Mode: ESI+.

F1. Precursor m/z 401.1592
70.0655 (49)
83.0493 (226) "C5H7O+"
87.0441 (287) "C4H7O2+"
89.0598 (323) "C4H9O2+"
101.0598 (999) "C5H9O2+"
102.0632 (74)
107.0493 (71) "C7H7O+"
109.0649 (50) "C7H9O+"
123.0440 (51) "C7H7O2+"
133.0862 (239) "C6H13O3+"
159.0806 (46) "C11H11O+"
167.0704 (272) "C9H11O3+"
187.0754 (66) "C12H11O2+"
205.0862 (47) "C12H13O3+"
217.0859 (99) "C13H13O3+"
219.1021 (87) "C13H15O3+"
247.0972 (49) "C14H15O4+"
263.1062 (48) "C18H15O2+"
279.1016 (51) "C18H15O3+"
283.1745 (131)
291.1009 (48) "C19H15O3+"
307.0962 (58) "C19H15O4+"
315.0860 (63) "C17H15O6+"
330.1105 (89)
351.1240 (30)
368.1259 (30)
369.1346 (47) "C21H21O6+"
383.1507 (172) "C22H23O6+"
Identity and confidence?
The ion is C22H25O7+. Observed at 2.5 min.

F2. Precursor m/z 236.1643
79.0545 (47) "C6H7+"
87.0442 (181) "C4H7O2+"
91.0543 (34) "C7H7+"
93.0699 (38) "C7H9+"
95.0491 (48) "C6H7O+"
99.0444 (75) "C5H7O2+"
107.0855 (40) "C8H11+"
107.9598 (32)
109.0648 (48) "C7H9O+"
121.0648 (37) "C8H9O+"
121.1012 (41) "C9H13+"
130.0469 (32)
131.0857 (39) "C10H11+"
135.0437 (35) "C8H7O2+"
135.0802 (52) "C9H11O+"
137.0963 (41) "C9H13O+"
147.0808 (32) "C10H11O+"
149.0963 (90) "C10H13O+"
150.1279 (483) "C10H16N+"
159.0806 (47) "C11H11O+"
175.1116 (44) "C12H15O+"
177.0909 (105) "C11H13O2+"
187.0757 (32)
191.1066 (56) "C12H15O2+"
195.1017 (44)
218.1543 (60) "C14H20NO+"
219.1018 (85)
236.1646 (999) "C14H22NO2+ (precursor)"
Which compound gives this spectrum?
The ion is C14H22NO2+. Observed at 2.7 min.

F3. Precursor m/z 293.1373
71.0494 (31)
79.0546 (56) "C6H7+"
81.0701 (259) "C6H9+"
93.0699 (32)
95.0492 (39)
99.0442 (35)
107.0492 (47) "C7H7O+"
107.0855 (49) "C8H11+"
109.0648 (87) "C7H9O+"
123.0441 (167) "C7H7O2+"
123.0803 (34)
125.0597 (82) "C7H9O2+"
125.0961 (52) "C8H13O+"
135.0441 (327) "C8H7O2+"
139.0754 (204) "C8H11O2+"
141.0545 (70) "C7H9O3+"
153.0547 (233) "C8H9O3+"
154.0260 (56)
163.1122 (37)
167.0704 (523) "C9H11O3+"
169.0496 (999) "C8H9O4+"
170.0569 (136) "C8H10O4+•"
177.0531 (29)
179.0340 (136) "C9H7O4+"
189.1277 (40) "C13H17O+"
207.1017 (30)
235.0945 (35)
293.1362 (376) "C16H21O5+ (precursor)"
Best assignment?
Ion formula probably C16H21O5+. Possibly formed in the source. Observed at 2.7 min.

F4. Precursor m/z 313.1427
70.0654 (40)
81.0337 (63) "C5H5O+"
91.0543 (78) "C7H7+"
95.0493 (59) "C6H7O+"
109.0648 (40) "C7H9O+"
119.0492 (111) "C8H7O+"
126.0550 (45)
129.0697 (86) "C10H9+"
137.0599 (351) "C8H9O2+"
146.0600 (41)
151.0391 (715) "C8H7O3+"
151.0754 (999) "C9H11O2+"
152.0787 (40)
157.0647 (94) "C11H9O+"
163.0756 (49) "C10H11O2+"
169.0496 (43) "C8H9O4+"
174.0674 (51)
175.0749 (48) "C11H11O2+"
188.0704 (73)
189.0911 (580) "C12H13O2+"
211.0759 (51) "C14H11O2+"
221.0955 (68) "C16H13O+"
237.0912 (66) "C16H13O2+"
249.0903 (97) "C17H13O2+"
253.1223 (116) "C17H17O2+"
259.1112 (51) "C19H15O+"
277.1216 (69) "C19H17O2+"
281.1163 (59) "C18H17O3+"
Identity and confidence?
The ion is C19H21O4+. Observed at 2.8 min.

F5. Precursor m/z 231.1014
95.0492 (28) "C6H7O+"
95.0854 (53) "C7H11+"
105.0698 (56) "C8H9+"
119.0861 (53) "C9H11+"
123.0804 (29) "C8H11O+"
128.0619 (65) "C10H8+•"
143.0853 (160) "C11H11+"
145.0652 (35) "C10H9O+"
145.1015 (82) "C11H13+"
153.0700 (33) "C12H9+"
157.1011 (54) "C12H13+"
161.0964 (65) "C11H13O+"
170.0727 (211) "C12H10O+•"
171.0807 (165) "C12H11O+"
171.1170 (156)
173.0961 (211) "C12H13O+"
185.0967 (34) "C13H13O+"
185.1328 (65)
187.1121 (50) "C13H15O+"
189.0911 (30) "C12H13O2+"
189.1280 (80)
198.0676 (110) "C13H10O2+•"
199.0755 (160) "C13H11O2+"
203.1067 (58) "C13H15O2+"
213.0216 (30)
213.1281 (108)
216.0784 (212) "C13H12O3+•"
231.1019 (999) "C14H15O3+ (precursor)"
What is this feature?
The ion is C14H15O3+. Observed at 2.8 min.

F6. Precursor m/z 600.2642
56.0410 (28)
70.0654 (27)
79.0545 (26)
81.0338 (52) "C5H5O+"
83.0492 (39)
84.0812 (38)
93.9518 (30)
102.0912 (258)
105.0699 (30)
123.1169 (42) "C9H15+"
137.0605 (35)
181.0502 (53) "C9H9O4+"
184.1700 (44) "C11H22NO+"
205.0488 (49) "C11H9O4+"
216.1236 (118) "C10H18NO4+"
249.1123 (999) "C14H17O4+"
467.7646 (38)
489.0921 (32)
What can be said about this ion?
The ion is C28H42NO13+. Likely class: Lignan glycosides. Observed at 2.8 min.

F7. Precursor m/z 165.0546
65.0390 (10)
67.0546 (12)
69.0339 (9)
79.0544 (13)
81.0700 (28)
91.0542 (20)
93.0699 (22)
95.0491 (25)
95.0855 (33)
105.0334 (10)
105.0699 (34)
107.0492 (8)
107.0855 (32)
109.0648 (23)
109.1012 (17)
111.0440 (33) "C6H7O2+"
119.0856 (81)
121.0284 (801) "C7H5O2+"
121.1012 (14)
122.0315 (24)
123.0804 (103)
123.1168 (19)
133.0649 (11)
137.0599 (17)
137.0961 (50)
147.0805 (62)
147.1168 (22)
165.0547 (999) "C9H9O3+ (precursor)"
Identity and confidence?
The ion is C9H9O3+. Observed at 2.9 min.

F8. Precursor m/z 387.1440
107.0492 (164) "C7H7O+"
123.0440 (153) "C7H7O2+"
137.0598 (188) "C8H9O2+"
153.0546 (858) "C8H9O3+"
167.0703 (999) "C9H11O3+"
168.0742 (129)
169.0494 (186) "C8H9O4+"
175.0757 (161) "C11H11O2+"
181.0498 (211) "C9H9O4+"
187.0756 (176) "C12H11O2+"
203.0701 (403) "C12H11O3+"
205.0866 (194) "C12H13O3+"
215.0704 (157) "C13H11O3+"
217.0861 (384) "C13H13O3+"
231.1017 (141) "C14H15O3+"
254.1498 (124)
265.0859 (126) "C17H13O3+"
277.0855 (168) "C18H13O3+"
301.0714 (209) "C16H13O6+"
309.1114 (164) "C19H17O4+"
316.0937 (594) "C17H16O6+•"
317.1011 (151) "C17H17O6+"
325.1076 (228) "C19H17O5+"
329.1024 (156) "C18H17O6+"
337.1070 (214) "C20H17O5+"
355.1186 (257) "C20H19O6+"
369.1339 (301) "C21H21O6+"
387.1454 (391) "C21H23O7+ (precursor)"
Which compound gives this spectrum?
The ion is C21H23O7+. Observed at 2.9 min.

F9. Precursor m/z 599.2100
102.0913 (40)
167.0699 (16)
205.0473 (999) "C9H10NaO4+"
206.0508 (42)
216.1233 (14)
219.0629 (48) "C10H12NaO4+"
249.1120 (114) "C14H17O4+"
250.1160 (24)
599.2095 (215) "C29H36NaO12+ (precursor)"
Identity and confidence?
Likely formula C29H36O12 ([M+Na]+, ion C29H36NaO12+). Observed at 2.9 min.

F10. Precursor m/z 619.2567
60.0404 (38)
71.0493 (48) "C4H7O+"
79.0547 (43) "C6H7+"
81.0337 (88) "C5H5O+"
83.0492 (56) "C5H7O+"
91.0538 (53) "C7H7+"
181.0493 (57) "C9H9O4+"
203.0528 (93) "C6H12NaO6+"
211.0970 (57) "C11H15O4+"
230.0548 (160)
249.1131 (83) "C14H17O4+"
249.1463 (229) "C13H22NaO3+"
253.9198 (45)
289.0890 (176) "C10H18NaO8+"
293.1371 (60) "C14H22NaO5+"
311.1464 (999) "C14H24NaO6+"
331.0984 (61)
349.1102 (714) "C12H22NaO10+"
376.1866 (49)
456.1406 (65)
457.1464 (941)
458.1513 (55)
473.2018 (423)
Which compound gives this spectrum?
Likely formula C26H44O15 ([M+Na]+, ion C26H44NaO15+). Observed at 2.9 min.

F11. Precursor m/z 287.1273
70.0655 (61)
81.0700 (32)
105.0700 (41) "C8H9+"
109.0649 (54) "C7H9O+"
121.0647 (98) "C8H9O+"
131.0495 (69) "C9H7O+"
135.0805 (123) "C9H11O+"
137.0599 (215) "C8H9O2+"
143.0493 (32)
149.0597 (272) "C9H9O2+"
151.0754 (213) "C9H11O2+"
163.0754 (415) "C10H11O2+"
165.0914 (58) "C10H13O2+"
167.0854 (235) "C13H11+"
177.0910 (40) "C11H13O2+"
195.0806 (538) "C14H11O+"
196.0862 (48)
209.0959 (97) "C15H13O+"
212.0832 (84)
215.1259 (40)
223.0758 (249) "C15H11O2+"
227.1068 (999) "C15H15O2+"
228.1108 (62)
237.0908 (43) "C16H13O2+"
255.1015 (679) "C16H15O3+"
256.1053 (55)
269.1173 (36)
287.1236 (372)
Annotation?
Likely formula C17H18O4 ([M+H]+, ion C17H19O4+). Likely class: Stilbenes. Observed at 3.0 min.

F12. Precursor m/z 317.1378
73.0286 (69) "C3H5O2+"
89.0597 (188)
91.0543 (85) "C7H7+"
119.0490 (80) "C8H7O+"
121.0648 (93) "C8H9O+"
123.0441 (135) "C7H7O2+"
129.0698 (133) "C10H9+"
133.0859 (79)
137.0597 (999) "C8H9O2+"
147.0441 (244) "C9H7O2+"
147.0803 (83) "C10H11O+"
149.0598 (348) "C9H9O2+"
151.0754 (748) "C9H11O2+"
157.0649 (148) "C11H9O+"
175.0754 (518) "C11H11O2+"
211.0755 (62) "C14H11O2+"
213.0911 (92) "C14H13O2+"
221.0604 (120) "C15H9O2+"
221.0952 (77) "C16H13O+"
225.0909 (77) "C15H13O2+"
239.0702 (95) "C15H11O3+"
241.0857 (95) "C15H13O3+"
253.0862 (131) "C16H13O3+"
253.1225 (105) "C17H17O2+"
271.0964 (337) "C16H15O4+"
273.1119 (132) "C16H17O4+"
299.1278 (134) "C18H19O4+"
317.1346 (109)
Best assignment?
The ion is C18H21O5+. Observed at 3.1 min.

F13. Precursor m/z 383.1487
229.0861 (117) "C14H13O3+"
231.0803 (82) "C17H11O+"
245.0959 (85) "C18H13O+"
247.0752 (67) "C17H11O2+"
248.0830 (131) "C17H12O2+•"
259.0752 (73)
262.0985 (83) "C18H14O2+•"
263.1065 (234) "C18H15O2+"
276.0778 (113) "C18H12O3+•"
290.0933 (118) "C19H14O3+•"
291.1011 (327) "C19H15O3+"
293.0810 (97) "C18H13O4+"
305.0802 (67) "C19H13O4+"
307.0957 (87) "C19H15O4+"
308.1035 (133) "C19H16O4+•"
318.0887 (75) "C20H14O4+•"
319.0961 (160) "C20H15O4+"
320.1030 (68)
321.0754 (76) "C19H13O5+"
323.1274 (265) "C20H19O4+"
330.1094 (104) "C18H18O6+•"
336.0992 (152) "C20H16O5+•"
337.1068 (355) "C20H17O5+"
351.1229 (459) "C21H19O5+"
352.1301 (352) "C21H20O5+•"
353.1008 (163) "C20H17O6+"
368.1254 (276) "C21H20O6+•"
383.1493 (999) "C22H23O6+ (precursor)"
Best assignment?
The ion is C22H23O6+. Observed at 3.2 min.

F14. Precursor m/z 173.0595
91.0543 (46) "C7H7+"
102.0464 (15)
103.0543 (39)
115.0543 (682) "C9H7+"
116.0571 (27)
117.0699 (766) "C9H9+"
118.0733 (36)
127.0542 (27)
128.0622 (12)
129.0703 (12)
130.0414 (28)
131.0493 (13)
131.0856 (67)
143.0492 (28)
145.0648 (999) "C10H9O+"
145.1013 (38)
146.0682 (52)
155.0604 (201)
158.1087 (17)
161.0598 (82)
173.0598 (768) "C11H9O2+ (precursor)"
Identity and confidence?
The ion is C11H9O2+. Observed at 3.2 min.

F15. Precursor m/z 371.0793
56.9653 (22)
81.0337 (41) "C5H5O+"
105.0335 (270) "C7H5O+"
105.0699 (45) "C8H9+"
116.9633 (26)
149.0600 (22)
150.9842 (435)
168.9948 (20)
176.9996 (56)
179.0014 (78) "C5H7O5S+"
182.9741 (50)
194.9740 (81)
195.0104 (42) "C9H7O3S+"
197.0122 (464) "C5H9O6S+"
200.9844 (24)
212.9846 (364) "C8H5O5S+"
215.0228 (150) "C5H11O7S+"
220.9897 (186)
239.0002 (450) "C10H7O5S+"
240.0033 (26)
265.0157 (638) "C12H9O5S+"
266.0186 (46)
267.0540 (172) "C9H15O7S+"
283.0262 (999) "C12H11O6S+"
284.0289 (67)
285.0641 (36)
306.0416 (26)
371.0803 (129) "C16H19O8S+ (precursor)"
What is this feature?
Formula only (level 4): ion C16H19O8S+; adduct uncertain. Observed at 3.4 min.

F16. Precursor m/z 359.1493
93.0701 (114) "C7H9+"
107.0855 (105) "C8H11+"
109.0649 (100) "C7H9O+"
121.0286 (251) "C7H5O2+"
125.0597 (109) "C7H9O2+"
125.0969 (183) "C8H13O+"
135.0805 (128) "C9H11O+"
149.0601 (107) "C9H9O2+"
151.0757 (98) "C9H11O2+"
153.0550 (135) "C8H9O3+"
161.0963 (116) "C11H13O+"
181.0495 (198) "C9H9O4+"
189.1278 (252) "C13H17O+"
240.0779 (203) "C15H12O3+•"
253.0863 (542) "C16H13O3+"
253.1230 (194) "C17H17O2+"
254.0930 (116) "C16H14O3+•"
281.1175 (175) "C18H17O3+"
283.0970 (123) "C17H15O4+"
284.1037 (118) "C17H16O4+•"
299.1270 (213) "C18H19O4+"
313.1071 (541) "C18H17O5+"
313.1436 (342) "C19H21O4+"
327.1229 (999) "C19H19O5+"
328.1284 (124)
331.1549 (105) "C19H23O5+"
341.1383 (236) "C20H21O5+"
359.1489 (713) "C20H23O6+ (precursor)"
What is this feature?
The ion is C20H23O6+. Observed at 3.8 min.

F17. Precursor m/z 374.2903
71.0495 (810) "C4H7O+"
81.0702 (519) "C6H9+"
93.0698 (292) "C7H9+"
95.0856 (596) "C7H11+"
99.0440 (999) "C5H7O2+"
99.0805 (465) "C6H11O+"
105.0702 (497) "C8H9+"
107.0855 (670) "C8H11+"
109.0649 (523) "C7H9O+"
111.0806 (481) "C7H11O+"
121.1013 (277) "C9H13+"
123.0805 (649) "C8H11O+"
125.0963 (807) "C8H13O+"
127.1120 (679) "C8H15O+"
135.0802 (591) "C9H11O+"
137.0600 (279) "C8H9O2+"
137.0962 (495) "C9H13O+"
149.0961 (297) "C10H13O+"
151.1122 (281) "C10H15O+"
155.1068 (634) "C9H15O2+"
161.0964 (521) "C11H13O+"
163.1122 (675) "C11H15O+"
189.1276 (506) "C13H17O+"
193.1586 (548) "C13H21O+"
205.1225 (300) "C13H17O2+"
211.1686 (880) "C13H23O2+"
293.2116 (499) "C18H29O3+"
311.2209 (579) "C18H31O4+"
Identity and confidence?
Level 4: C20H40NO5+. Observed at 4.0 min.

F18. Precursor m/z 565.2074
79.0544 (150) "C6H7+"
81.0337 (166) "C5H5O+"
83.0495 (109) "C5H7O+"
89.0596 (137) "C4H9O2+"
91.0542 (152) "C7H7+"
93.0701 (67) "C7H9+"
103.0541 (58) "C8H7+"
105.0334 (57) "C7H5O+"
105.0697 (66) "C8H9+"
107.0490 (116) "C7H7O+"
121.0653 (59) "C8H9O+"
131.0489 (106) "C9H7O+"
133.0285 (390) "C8H5O2+"
133.0861 (57) "C6H13O3+"
137.0601 (191) "C8H9O2+"
149.0596 (155) "C9H9O2+"
151.0392 (57) "C8H7O3+"
151.0750 (223) "C9H11O2+"
163.0750 (119) "C10H11O2+"
165.0546 (130) "C9H9O3+"
167.0706 (999) "C9H11O3+"
173.0602 (73) "C11H9O2+"
181.0497 (335) "C9H9O4+"
184.0736 (108) "C9H12O4+•"
191.0702 (374) "C11H11O3+"
261.0413 (64)
329.1017 (69) "C18H17O6+"
337.1070 (59) "C20H17O5+"
Which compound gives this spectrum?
The ion is C31H33O10+. Observed at 4.3 min.

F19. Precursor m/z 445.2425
55.0547 (201) "C4H7+"
59.0495 (84) "C3H7O+"
67.0546 (439) "C5H7+"
69.0339 (63) "C4H5O+"
79.0545 (96) "C6H7+"
81.0700 (130) "C6H9+"
83.0857 (270) "C6H11+"
93.0699 (116) "C7H9+"
95.0856 (115) "C7H11+"
97.1012 (712) "C7H13+"
107.0856 (250) "C8H11+"
109.1013 (999) "C8H13+"
111.0804 (72) "C7H11O+"
119.0857 (128) "C9H11+"
123.0439 (110) "C7H7O2+"
125.0962 (887) "C8H13O+"
135.0805 (79) "C9H11O+"
137.0960 (134) "C9H13O+"
143.1072 (72) "C8H15O2+"
153.0910 (91) "C9H13O2+"
155.1067 (286) "C9H15O2+"
171.1018 (118) "C9H15O3+"
173.1174 (779) "C9H17O3+"
189.1123 (654) "C9H17O4+"
227.1279 (344) "C12H19O4+"
275.1285 (101)
399.2387 (68) "C21H35O7+"
427.2328 (99) "C22H35O8+"
What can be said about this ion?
Likely formula C22H36O9 ([M+H]+, ion C22H37O9+). Observed at 4.3 min.

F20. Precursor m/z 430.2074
55.0548 (44) "C4H7+"
67.0547 (52) "C5H7+"
71.0495 (52) "C4H7O+"
79.0545 (51) "C6H7+"
81.0702 (88) "C6H9+"
87.0441 (43) "C4H7O2+"
89.0599 (281) "C4H9O2+"
93.0702 (84) "C7H9+"
95.0856 (59) "C7H11+"
97.1013 (110) "C7H13+"
99.0444 (26)
105.0336 (95) "C7H5O+"
107.0858 (89) "C8H11+"
109.0647 (48) "C7H9O+"
109.1012 (27)
113.0601 (57) "C6H9O2+"
115.0393 (151) "C5H7O3+"
119.0855 (26)
121.1016 (80) "C9H13+"
125.0962 (197) "C8H13O+"
139.1118 (26)
149.0599 (999) "C9H9O2+"
149.0966 (50) "C10H13O+"
159.0657 (26)
189.1128 (89) "C9H17O4+"
193.0865 (143) "C11H13O3+"
203.0911 (78) "C9H15O5+"
247.1178 (44) "C11H19O6+"
Which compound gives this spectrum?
Likely formula C20H28O9 ([M+NH4]+, ion C20H32NO9+). Likely class: Benzene and substituted derivatives. Observed at 4.5 min.
Structure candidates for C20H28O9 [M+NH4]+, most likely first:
  O=C(CCCC(=O)OCCOCCOC(=O)c1ccccc1)OCCOCCO (in silico): 13%
  not listed: 87%

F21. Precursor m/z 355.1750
67.0547 (190) "C5H7+"
69.0701 (93) "C5H9+"
81.0701 (209) "C6H9+"
83.0494 (92) "C5H7O+"
91.0544 (207) "C7H7+"
93.0699 (90) "C7H9+"
95.0493 (539) "C6H7O+"
95.0856 (285) "C7H11+"
97.0647 (104) "C6H9O+"
105.0338 (175) "C7H5O+"
105.0701 (394) "C8H9+"
107.0854 (173) "C8H11+"
109.0649 (183) "C7H9O+"
117.0700 (638) "C9H9+"
119.0858 (166) "C9H11+"
123.0807 (95) "C8H11O+"
129.0701 (279) "C10H9+"
131.0857 (533) "C10H11+"
133.1012 (652) "C10H13+"
135.0807 (196) "C9H11O+"
142.0781 (103) "C11H10+•"
147.1168 (102) "C11H15+"
149.0598 (93) "C9H9O2+"
157.1018 (228) "C12H13+"
175.1118 (869) "C12H15O+"
193.1225 (163) "C12H17O2+"
235.1331 (999) "C14H19O3+"
355.1728 (224) "C18H27O7+ (precursor)"
Best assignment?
Likely formula C18H26O7 ([M+H]+, ion C18H27O7+). Observed at 4.5 min.

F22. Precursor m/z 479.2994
59.0496 (999) "C3H7O+"
70.0654 (98)
71.0493 (97) "C4H7O+"
81.0340 (91) "C5H5O+"
81.0700 (120) "C6H9+"
83.0494 (101) "C5H7O+"
89.0596 (93)
93.0702 (198) "C7H9+"
95.0492 (109) "C6H7O+"
95.0855 (124) "C7H11+"
99.0442 (219) "C5H7O2+"
105.0337 (299) "C7H5O+"
105.0704 (84) "C8H9+"
107.0855 (175) "C8H11+"
109.0651 (187) "C7H9O+"
109.1014 (90) "C8H13+"
119.0857 (105) "C9H11+"
123.0808 (127) "C8H11O+"
125.0592 (101) "C7H9O2+"
125.0964 (491) "C8H13O+"
127.1119 (198) "C8H15O+"
137.0961 (103) "C9H13O+"
149.0591 (85) "C9H9O2+"
149.0964 (266) "C10H13O+"
151.1112 (92) "C10H15O+"
163.1124 (179) "C11H15O+"
165.0913 (117) "C10H13O2+"
479.3001 (447) "C27H43O7+ (precursor)"
Identity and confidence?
The ion is C27H43O7+. Observed at 4.5 min.

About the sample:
Instrument: Q Exactive
Sample: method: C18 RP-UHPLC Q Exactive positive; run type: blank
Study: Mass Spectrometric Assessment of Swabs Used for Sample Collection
Keywords: Swab, metabolomics, GNPS, feces
